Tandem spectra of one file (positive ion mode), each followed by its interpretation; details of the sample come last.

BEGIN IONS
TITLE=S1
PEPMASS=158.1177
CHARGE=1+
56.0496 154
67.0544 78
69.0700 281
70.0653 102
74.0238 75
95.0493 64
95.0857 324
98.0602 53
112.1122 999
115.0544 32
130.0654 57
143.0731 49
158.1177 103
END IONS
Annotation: Ion formula C8H16NO2+; adduct and structure open. Retention time: 4.5 min. Collision energy 35.
Assigned peaks: 56.0496: C3H6N+ loss of C5H10O2 | 67.0544: C5H7+ loss of C3H9NO2 | 69.0700: C5H9+ loss of C3H7NO2 | 70.0653: C4H8N+ loss of C4H8O2 | 74.0238: C2H4NO2+ loss of C6H12 | 95.0493: C6H7O+ loss of C2H9NO | 95.0857: C7H11+ loss of CH5NO2 | 98.0602: C5H8NO+ loss of C3H8O | 112.1122: C7H14N+ loss of CH2O2 | 158.1177: precursor

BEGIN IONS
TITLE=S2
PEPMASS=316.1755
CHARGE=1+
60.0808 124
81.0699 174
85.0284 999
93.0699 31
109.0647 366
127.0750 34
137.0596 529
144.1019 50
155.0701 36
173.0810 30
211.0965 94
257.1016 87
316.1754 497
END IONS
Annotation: Level 3: CAR 8:2;O2 | C15H25NO6 | [M+H]+. Retention time: 5.0 min. Collision energy 35.
Assigned peaks: 60.0808: C3H10N+ | 81.0699: C6H9+ | 85.0284: C4H5O2+ | 109.0647: C7H9O+ | 137.0596: C8H9O2+ loss of C7H17NO4 | 144.1019: C7H14NO2+ loss of C8H12O4 | 211.0965: C11H15O4+ loss of C4H11NO2 | 257.1016: C12H17O6+ loss of C3H9N | 316.1754: precursor

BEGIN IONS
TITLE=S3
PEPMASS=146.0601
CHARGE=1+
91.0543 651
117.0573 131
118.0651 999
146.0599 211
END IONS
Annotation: Ion formula C9H8NO+; adduct and structure open. May be an in-source fragment. Retention time: 4.4 min. Collision energy 35.
Assigned peaks: 91.0543: C7H7+ loss of C2HNO | 117.0573: C8H7N+• | 118.0651: C8H8N+ loss of CO | 146.0599: precursor

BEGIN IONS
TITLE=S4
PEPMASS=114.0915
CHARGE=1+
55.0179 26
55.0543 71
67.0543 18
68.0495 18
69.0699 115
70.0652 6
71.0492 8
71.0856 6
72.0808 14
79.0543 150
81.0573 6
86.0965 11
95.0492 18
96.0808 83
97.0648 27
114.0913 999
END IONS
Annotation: Ion formula C6H12NO+; adduct and structure open. Retention time: 4.8 min. Collision energy 35.
Assigned peaks: 55.0179: C3H3O+ loss of C3H9N | 55.0543: C4H7+ loss of C2H5NO | 67.0543: C5H7+ loss of CH5NO | 68.0495: C4H6N+ loss of C2H6O | 69.0699: C5H9+ loss of CH3NO | 71.0492: C4H7O+ loss of C2H5N | 71.0856: C5H11+ loss of HNCO | 72.0808: C4H10N+ loss of C2H2O | 79.0543: C6H7+ loss of H2O + NH3 | 86.0965: C5H12N+ loss of CO | 96.0808: C6H10N+ loss of H2O | 97.0648: C6H9O+ loss of NH3 | 114.0913: precursor

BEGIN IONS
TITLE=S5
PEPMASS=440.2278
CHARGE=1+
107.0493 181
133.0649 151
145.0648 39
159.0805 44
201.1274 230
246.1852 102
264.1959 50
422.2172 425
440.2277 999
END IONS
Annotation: C22H34NO8+; most likely C22H33NO8 as [M+H]+. No structure assigned. Retention time: 4.8 min. Collision energy 35.
Chance of each structure for C22H33NO8 [M+H]+: CN(C)CC(c1ccc(OC2OC(C(=O)O)C(O)C(O)C2O)cc1)C1(O)CCCCC1: 47% | CN(C)CC(c1ccc(O)cc1)C1(OC2OC(C(=O)O)C(O)C(O)C2O)CCCCC1 (in silico): 8% | other: 45%
Assigned peaks: 107.0493: C7H7O+ | 133.0649: C9H9O+ | 145.0648: C10H9O+ | 159.0805: C11H11O+ | 201.1274: C14H17O+ | 246.1852: C16H24NO+ loss of C6H10O7 | 264.1959: C16H26NO2+ loss of C6H8O6 | 422.2172: C22H32NO7+ loss of H2O | 440.2277: precursor

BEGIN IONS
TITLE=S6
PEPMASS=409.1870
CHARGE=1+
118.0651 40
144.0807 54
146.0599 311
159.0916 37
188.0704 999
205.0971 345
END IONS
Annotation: Ion formula C22H25N4O4+; adduct and structure open. Retention time: 4.4 min. Collision energy 35.
Chance of each structure for C11H12N2O2 [2M+H]+: Tryptophan, NC(Cc1c[nH]c2ccccc12)C(=O)O: 30% | other: 70%
Assigned peaks: 118.0651: C8H8N+ | 144.0807: C10H10N+ | 146.0599: C9H8NO+ | 188.0704: C11H10NO2+ | 205.0971: C11H13N2O2+

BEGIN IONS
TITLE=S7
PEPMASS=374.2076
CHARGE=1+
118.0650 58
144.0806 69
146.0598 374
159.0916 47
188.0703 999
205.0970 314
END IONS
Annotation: C20H28N3O4+; most likely C20H27N3O4 as [M+H]+. No structure assigned. Class: Carboxylic acids and derivatives. Retention time: 4.4 min. Collision energy 35.
Assigned peaks: 118.0650: C8H8N+ | 144.0806: C10H10N+ | 146.0598: C9H8NO+ | 159.0916: C10H11N2+ | 188.0703: C11H10NO2+ loss of C9H18N2O2 | 205.0970: C11H13N2O2+ loss of C9H15NO2

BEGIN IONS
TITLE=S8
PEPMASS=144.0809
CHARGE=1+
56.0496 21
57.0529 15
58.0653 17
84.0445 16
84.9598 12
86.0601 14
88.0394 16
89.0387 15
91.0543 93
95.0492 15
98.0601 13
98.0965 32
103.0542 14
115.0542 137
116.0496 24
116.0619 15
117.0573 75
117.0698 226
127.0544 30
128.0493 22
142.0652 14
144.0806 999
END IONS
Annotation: Ion formula C10H10N+; adduct and structure open. May be an in-source fragment. Retention time: 4.4 min. Collision energy 35.
Assigned peaks: 56.0496: C3H6N+ loss of C7H4 | 89.0387: C7H5+ loss of C3H5N | 91.0543: C7H7+ loss of C3H3N | 103.0542: C8H7+ loss of C2H3N | 115.0542: C9H7+ loss of CH3N | 116.0496: C8H6N+ loss of C2H4 | 117.0573: C8H7N+• | 117.0698: C9H9+ loss of HCN | 127.0544: C10H7+ loss of NH3 | 128.0493: C9H6N+ loss of CH4 | 144.0806: precursor

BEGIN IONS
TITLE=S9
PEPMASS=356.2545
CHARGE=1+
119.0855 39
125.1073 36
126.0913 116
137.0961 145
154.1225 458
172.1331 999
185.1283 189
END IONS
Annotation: Best ion formula, uncertain: C18H34N3O4+. Another ion of the same compound would help confirm this. Retention time: 4.3 min. Collision energy 35.
Assigned peaks: 126.0913: C7H12NO+ | 137.0961: C9H13O+ | 154.1225: C9H16NO+ | 172.1331: C9H18NO2+ loss of C9H16N2O2 | 185.1283: C9H17N2O2+ loss of C9H17NO2

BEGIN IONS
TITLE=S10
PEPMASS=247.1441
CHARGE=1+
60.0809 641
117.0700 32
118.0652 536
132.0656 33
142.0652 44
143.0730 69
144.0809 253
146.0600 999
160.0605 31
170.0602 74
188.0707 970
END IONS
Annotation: Neutral formula C14H18N2O2 ([M+H]+); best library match Hypaphorine, SMILES C[N+](C)(C)C(Cc1c[nH]c2ccccc12)C(=O)[O-]. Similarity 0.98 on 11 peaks. Retention time: 4.9 min. Collision energy 35.
Assigned peaks: 60.0809: C3H10N+ protonated trimethylamine | 117.0700: C9H9+ loss of C5H10N2O2 | 118.0652: C8H8N+ from *c1c[nH]c2ccccc12 | 142.0652: C10H8N+ loss of C4H11NO2 | 144.0809: C10H10N+ loss of C4H9NO2 | 146.0600: C9H8NO+ loss of C5H11NO | 170.0602: C11H8NO+ loss of C3H11NO | 188.0707: C11H10NO2+ loss of C3H9N

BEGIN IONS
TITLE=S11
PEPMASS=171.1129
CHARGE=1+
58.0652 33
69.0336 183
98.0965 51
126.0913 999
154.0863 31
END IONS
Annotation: Levetiracetam, C8H14N2O2, [M+H]+, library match (level 2). SMILES CCC(C(N)=O)N1CCCC1=O. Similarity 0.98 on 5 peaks. Retention time: 4.5 min. Collision energy 35.
Assigned peaks: 58.0652: C3H8N+ loss of C5H7NO2 | 69.0336: C4H5O+ loss of C4H10N2O | 98.0965: C6H12N+ loss of C2H3NO2 | 126.0913: C7H12NO+ loss of CH3NO

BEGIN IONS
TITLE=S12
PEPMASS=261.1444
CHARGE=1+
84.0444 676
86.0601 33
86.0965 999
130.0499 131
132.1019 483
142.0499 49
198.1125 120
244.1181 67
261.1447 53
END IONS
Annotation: gamma-Glutamylleucine, C11H20N2O5, [M+H]+, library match (level 2). SMILES CC(C)CC(N=C(O)CCC(N)C(=O)O)C(=O)O No standard was run, so an isomer is possible. Retention time: 4.9 min. Collision energy 35.
Assigned peaks: 84.0444: C4H6NO+ loss of C7H15NO4 | 86.0601: C4H8NO+ loss of C7H13NO4 | 86.0965: C5H12N+ loss of C6H9NO5 | 130.0499: C5H8NO3+ loss of C6H13NO2 | 132.1019: C6H14NO2+ loss of C5H7NO3 | 142.0499: C6H8NO3+ loss of C5H13NO2 | 198.1125: C10H16NO3+ loss of CH5NO2 | 244.1181: C11H18NO5+ loss of NH3 | 261.1447: precursor

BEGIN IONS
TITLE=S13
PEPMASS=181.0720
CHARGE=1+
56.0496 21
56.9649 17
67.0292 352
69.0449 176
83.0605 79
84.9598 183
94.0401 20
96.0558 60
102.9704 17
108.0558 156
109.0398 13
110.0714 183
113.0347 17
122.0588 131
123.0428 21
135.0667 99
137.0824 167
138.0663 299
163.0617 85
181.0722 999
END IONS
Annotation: C7H8N4O2, seen as [M+H]+. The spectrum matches Theobromine, Cn1cnc2c1c(=O)[nH]c(=O)n2C (MSI level 2). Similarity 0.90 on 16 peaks. Retention time: 4.4 min. Collision energy 35.
Assigned peaks: 56.0496: C3H6N+ loss of C4H3N3O2 | 67.0292: C3H3N2+ loss of C4H6N2O2 | 69.0449: C3H5N2+ loss of C4H4N2O2 | 83.0605: C4H7N2+ loss of C3H2N2O2 | 94.0401: C4H4N3+ loss of C3H5NO2 | 96.0558: C4H6N3+ loss of C3H3NO2 | 108.0558: C5H6N3+ loss of C2H3NO2 | 109.0398: C5H5N2O+ loss of C2H4N2O | 110.0714: C5H8N3+ loss of C2HNO2 | 113.0347: C4H5N2O2+ loss of C3H4N2 | 122.0588: C5H6N4+• | 135.0667: C6H7N4+ loss of CH2O2 | 137.0824: C6H9N4+ loss of CO2 | 138.0663: C6H8N3O+ loss of HNCO | 163.0617: C7H7N4O+ loss of H2O | 181.0722: precursor

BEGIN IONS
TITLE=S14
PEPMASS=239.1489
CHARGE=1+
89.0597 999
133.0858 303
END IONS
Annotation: Ion formula C10H23O6+; adduct and structure open. Retention time: 4.7 min. Collision energy 35.
Assigned peaks: 89.0597: C4H9O2+ loss of C6H14O4 | 133.0858: C6H13O3+ loss of C4H10O3

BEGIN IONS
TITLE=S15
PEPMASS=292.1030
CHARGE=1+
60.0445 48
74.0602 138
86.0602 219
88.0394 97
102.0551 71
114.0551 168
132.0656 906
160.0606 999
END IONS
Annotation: Ion formula C11H18NO8+; adduct and structure open. Retention time: 4.6 min. Collision energy 35.
Assigned peaks: 60.0445: C2H6NO+ | 74.0602: C3H8NO+ | 86.0602: C4H8NO+ | 88.0394: C3H6NO2+ | 102.0551: C4H8NO2+ loss of C7H10O6 | 114.0551: C5H8NO2+ loss of C6H10O6 | 132.0656: C5H10NO3+ loss of C6H8O5 | 160.0606: C6H10NO4+ loss of C5H8O4

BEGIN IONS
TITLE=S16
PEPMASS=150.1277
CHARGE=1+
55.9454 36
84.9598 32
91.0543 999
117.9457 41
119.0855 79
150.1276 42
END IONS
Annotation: Ion formula C10H16N+; adduct and structure open. Class: Benzene and substituted derivatives. Retention time: 4.6 min. Collision energy 35.
Assigned peaks: 91.0543: C7H7+ loss of C3H9N | 119.0855: C9H11+ loss of CH5N | 150.1276: precursor

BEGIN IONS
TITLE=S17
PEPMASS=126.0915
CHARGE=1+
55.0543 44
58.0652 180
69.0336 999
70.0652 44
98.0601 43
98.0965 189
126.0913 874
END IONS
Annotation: Ion formula C7H12NO+; adduct and structure open. May be an in-source fragment. May be an in-source fragment of S11. Retention time: 4.5 min. Collision energy 35.
Assigned peaks: 55.0543: C4H7+ loss of C3H5NO | 58.0652: C3H8N+ loss of C4H4O | 69.0336: C4H5O+ loss of C3H7N | 70.0652: C4H8N+ loss of C3H4O | 98.0601: C5H8NO+ loss of C2H4 | 98.0965: C6H12N+ loss of CO | 126.0913: precursor

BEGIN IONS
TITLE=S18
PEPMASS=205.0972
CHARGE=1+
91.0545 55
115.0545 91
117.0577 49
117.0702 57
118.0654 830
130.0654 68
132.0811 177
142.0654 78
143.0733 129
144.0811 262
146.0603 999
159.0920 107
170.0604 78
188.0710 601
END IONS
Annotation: [M+H]+ of Tryptophan (C11H12N2O2); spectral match. NC(Cc1c[nH]c2ccccc12)C(=O)O Stereochemistry is not determined. Retention time: 4.4 min. Collision energy 35.
Assigned peaks: 91.0545: C7H7+ loss of C4H6N2O2 | 115.0545: C9H7+ loss of C2H6N2O2 | 117.0702: C9H9+ loss of C2H4N2O2 | 118.0654: C8H8N+ from *c1c[nH]c2ccccc12 | 130.0654: C9H8N+ indolylmethyl (quinolinium) | 132.0811: C9H10N+ from *Cc1c[nH]c2ccccc12 | 142.0654: C10H8N+ loss of CH5NO2 | 143.0733: C10H9N+• | 144.0811: C10H10N+ loss of CH3NO2 | 146.0603: C9H8NO+ loss of C2H5NO | 159.0920: C10H11N2+ tryptophan immonium | 170.0604: C11H8NO+ loss of H2O + NH3 | 188.0710: C11H10NO2+ loss of NH3

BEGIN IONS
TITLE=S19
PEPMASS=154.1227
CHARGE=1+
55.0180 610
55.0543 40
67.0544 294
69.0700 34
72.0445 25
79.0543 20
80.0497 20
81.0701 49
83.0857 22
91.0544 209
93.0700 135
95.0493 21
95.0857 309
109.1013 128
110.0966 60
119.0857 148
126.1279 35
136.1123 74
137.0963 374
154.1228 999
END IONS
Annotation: Ion formula C9H16NO+; adduct and structure open. Retention time: 4.3 min. Collision energy 35.
Assigned peaks: 55.0180: C3H3O+ loss of C6H13N | 55.0543: C4H7+ loss of C5H9NO | 67.0544: C5H7+ loss of C4H9NO | 69.0700: C5H9+ loss of C4H7NO | 72.0445: C3H6NO+ loss of C6H10 | 81.0701: C6H9+ loss of C3H7NO | 91.0544: C7H7+ loss of C2H9NO | 93.0700: C7H9+ loss of C2H7NO | 95.0857: C7H11+ loss of C2H5NO | 109.1013: C8H13+ loss of CH3NO | 110.0966: C7H12N+ loss of C2H4O | 119.0857: C9H11+ loss of H2O + NH3 | 126.1279: C8H16N+ loss of CO | 136.1123: C9H14N+ loss of H2O | 137.0963: C9H13O+ loss of NH3 | 154.1228: precursor

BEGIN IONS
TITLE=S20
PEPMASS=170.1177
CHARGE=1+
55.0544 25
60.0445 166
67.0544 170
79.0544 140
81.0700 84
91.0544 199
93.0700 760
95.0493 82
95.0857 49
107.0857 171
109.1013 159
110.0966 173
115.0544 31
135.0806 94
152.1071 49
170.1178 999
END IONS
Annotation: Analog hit: gabapentin | NCC1(CC(=O)O)CCCCC1 | [M+H]+ | delta -2.0157 | -H2. That gives C9H15NO2 ([M+H]+). The scaffold is a hypothesis. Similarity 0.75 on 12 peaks. Retention time: 4.5 min. Collision energy 35.
Assigned peaks: 55.0544: C4H7+ loss of C5H9NO2 | 67.0544: C5H7+ loss of C4H9NO2 | 79.0544: C6H7+ loss of C3H9NO2 | 81.0700: C6H9+ loss of C3H7NO2 | 91.0544: C7H7+ loss of C2H9NO2 | 93.0700: C7H9+ loss of C2H7NO2 | 95.0857: C7H11+ loss of C2H5NO2 | 107.0857: C8H11+ loss of CH5NO2 | 109.1013: C8H13+ loss of CH3NO2 | 110.0966: C7H12N+ loss of C2H4O2 | 135.0806: C9H11O+ loss of H2O + NH3 | 152.1071: C9H14NO+ loss of H2O | 170.1178: precursor

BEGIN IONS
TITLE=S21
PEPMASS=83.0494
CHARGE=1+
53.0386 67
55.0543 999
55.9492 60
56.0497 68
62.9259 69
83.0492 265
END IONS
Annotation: Ion formula C5H7O+; adduct and structure open. Retention time: 4.3 min. Collision energy 35.
Assigned peaks: 53.0386: C4H5+ loss of CH2O | 55.0543: C4H7+ loss of CO | 83.0492: precursor

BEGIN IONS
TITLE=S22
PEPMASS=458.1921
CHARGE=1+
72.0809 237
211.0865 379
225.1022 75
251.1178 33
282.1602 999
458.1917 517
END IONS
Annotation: C23H28N3O7+; most likely C23H27N3O7 as [M+H]+. No structure assigned. Retention time: 4.4 min. Collision energy 35.
Chance of each structure for C23H27N3O7 [M+H]+: CN1CCN2c3ncc(OC4OC(C(=O)O)C(O)C(O)C4O)cc3Cc3ccccc3C2C1: 46% | other: 54%
Assigned peaks: 72.0809: C4H10N+ | 211.0865: C13H11N2O+ | 225.1022: C14H13N2O+ | 282.1602: C17H20N3O+ loss of C6H8O6 | 458.1917: precursor

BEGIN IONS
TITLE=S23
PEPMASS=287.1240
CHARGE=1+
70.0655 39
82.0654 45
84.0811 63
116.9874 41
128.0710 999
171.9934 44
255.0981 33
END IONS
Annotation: C12H19N2O6+; most likely C12H18N2O6 as [M+H]+. No structure assigned. Retention time: 4.8 min. Collision energy 35.
Chance of each structure for C12H18N2O6 [M+H]+: COC(=O)N1CCCC1C(=O)N1CCOC(C(=O)O)C1 (in silico): 12% | other: 88%
Assigned peaks: 82.0654: C5H8N+ | 84.0811: C5H10N+ | 128.0710: C6H10NO2+ loss of C6H9NO4

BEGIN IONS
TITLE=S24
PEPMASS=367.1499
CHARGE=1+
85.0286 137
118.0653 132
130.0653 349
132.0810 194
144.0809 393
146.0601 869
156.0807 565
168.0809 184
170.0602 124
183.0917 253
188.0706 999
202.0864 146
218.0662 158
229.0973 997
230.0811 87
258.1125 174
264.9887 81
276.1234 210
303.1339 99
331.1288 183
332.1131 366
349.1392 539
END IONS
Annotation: C17H22N2O7, [M+H]+: 1-beta-D-Glucopyranosyl-L-tryptophan or an isomer (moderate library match). NC(Cc1cn(C2OC(CO)C(O)C(O)C2O)c2ccccc12)C(=O)O. Retention time: 4.5 min. Collision energy 35.
Assigned peaks: 85.0286: C4H5O2+ | 118.0653: C8H8N+ | 130.0653: C9H8N+ | 132.0810: C9H10N+ | 144.0809: C10H10N+ | 146.0601: C9H8NO+ | 156.0807: C11H10N+ | 168.0809: C12H10N+ loss of C5H13NO7 | 170.0602: C11H8NO+ loss of C6H15NO6 | 183.0917: C12H11N2+ loss of C5H12O7 | 188.0706: C11H10NO2+ loss of C6H13NO5 | 202.0864: C12H12NO2+ loss of C5H11NO5 | 218.0662: C8H12NO6+ loss of C9H11NO | 229.0973: C13H13N2O2+ loss of C4H10O5 | 230.0811: C13H12NO3+ loss of C4H11NO4 | 258.1125: C15H16NO3+ loss of C2H7NO4 | 276.1234: C15H18NO4+ loss of C2H5NO3 | 303.1339: C16H19N2O4+ loss of CH2O2 + H2O | 332.1131: C17H18NO6+ loss of H2O + NH3

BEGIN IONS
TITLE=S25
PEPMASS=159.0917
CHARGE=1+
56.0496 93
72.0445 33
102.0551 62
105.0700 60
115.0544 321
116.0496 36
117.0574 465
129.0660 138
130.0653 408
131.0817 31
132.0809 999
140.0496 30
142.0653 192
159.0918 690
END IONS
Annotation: C10H11N2+; most likely C10H10N2 as [M+H]+. No structure assigned. Retention time: 4.4 min. Collision energy 35.
Chance of each structure for C10H10N2 [M+H]+: 1,2,3,4-tetrahydropyrrolo[2,3-b]indole, c1ccc2c3c([nH]c2c1)NCC3: 40% | 3-(aziridin-2-yl)-1H-indole, c1ccc2c(C3CN3)c[nH]c2c1: 16% | other: 44%
Assigned peaks: 56.0496: C3H6N+ loss of C7H5N | 105.0700: C8H9+ loss of C2H2N2 | 115.0544: C9H7+ loss of CH4N2 | 117.0574: C8H7N+• | 130.0653: C9H8N+ loss of CH3N | 132.0809: C9H10N+ loss of HCN | 142.0653: C10H8N+ loss of NH3 | 159.0918: precursor

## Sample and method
Instrument: Thermo Orbitrap ID-X tribrid
Run type: pooled QC
Run details: chromatography: Reversed phase; Thermo Accucore C18 (100 2.1mm, 2.6um); material: Blood (plasma)
Data set: Metabolomics of COVID patients
